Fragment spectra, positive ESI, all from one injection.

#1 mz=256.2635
57.0700 (14) (C4H9+) / 81.8863 (6) / 88.0756 (10) (C4H10NO+) / 123.1094 (6) / 142.8528 (6) / 183.1731 (6) / 200.2011 (13) (C12H26NO+ (loss of C4H8)) / 256.2632 (100) (precursor)
Assignment: Ion formula C16H34NO+; adduct and structure open. RT = 487 s.
Candidates for C16H33NO [M+H]+, with the chance of each: N-butyldodecanamide, CCCCCCCCCCCC(=O)NCCCC, p=0.11 | other, p=0.89

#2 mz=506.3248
60.0810 (16) (C3H10N+) / 71.0731 (13) / 86.0964 (80) (C5H12N+) / 95.0854 (5) (C7H11+) / 98.9842 (8) (H4O4P+) / 104.1070 (100) (C5H14NO+) / 124.9998 (57) (C2H6O4P+) / 181.0262 (11) (C5H10O5P+) / 184.0733 (40) (C5H15NO4P+) / 240.0999 (7) (C8H19NO5P+)
Assignment: lysophosphatidylcholine; LPC 17:2; C25H48NO7P; [M+H]+. RT = 473 s

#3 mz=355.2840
55.0544 (20) (C4H7+) / 57.0701 (50) (C4H9+) / 67.0544 (36) (C5H7+) / 69.0699 (22) (C5H9+) / 71.0855 (63) (C5H11+) / 81.0699 (62) (C6H9+) / 83.0855 (25) (C6H11+) / 85.1012 (31) (C6H13+) / 95.0855 (63) (C7H11+) / 97.1012 (21) (C7H13+) / 109.1011 (19) (C8H13+) / 155.1430 (35) (C10H19O+) / 299.2576 (14) (C18H35O3+ (loss of C3H4O)) / 355.2838 (100) (precursor)
Assignment: Ion formula C21H39O4+; adduct and structure open. RT = 470 s

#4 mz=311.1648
135.0443 (94) (C8H7O2+ methylenedioxybenzyl or methoxybenzoyl) / 146.0726 (4) / 161.0964 (100) (C11H13O+) / 177.0548 (6) (C10H9O3+) / 311.1645 (39) (precursor)
Assignment: [M+H]+, C20H22O3, COc1ccc(C(=O)CC(=O)c2ccc(C(C)(C)C)cc2)cc1, Avobenzone [level 2]. RT = 502 s

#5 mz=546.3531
57.0701 (3) / 69.0700 (3) / 71.0730 (5) / 86.0964 (21) (C5H12N+) / 104.1069 (100) (C5H14NO+) / 146.9817 (7) (C2H5NaO4P+) / 207.9975 (5) / 341.3048 (6) (C21H41O3+) / 487.2788 (37) (C23H45NaO7P+ (loss of C3H9N)) / 546.3536 (30) (precursor)
Assignment: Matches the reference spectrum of LPC 18:0: C26H54NO7P, ion [M+Na]+. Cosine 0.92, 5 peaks. RT = 492 s

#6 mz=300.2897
57.0701 (16) (C4H9+) / 60.9812 (5) / 62.0602 (100) (C2H8NO+) / 71.0854 (5) (C5H11+) / 88.0852 (4) / 89.0597 (5) / 133.0864 (5) / 180.2028 (5) / 185.1166 (5) / 212.2569 (5) / 283.2624 (10) (C18H35O2+ (loss of NH3)) / 289.2005 (5) / 300.2893 (19) (precursor)
Assignment: NAE 16:0, C18H37NO2, [M+H]+; N-acylethanolamine by its class-specific fragments. RT = 498 s

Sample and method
Source: Homo sapiens
Acquired on: Q Exactive
Sample: treatment: after Trikafta; clinical group: cystic fibrosis
Dataset: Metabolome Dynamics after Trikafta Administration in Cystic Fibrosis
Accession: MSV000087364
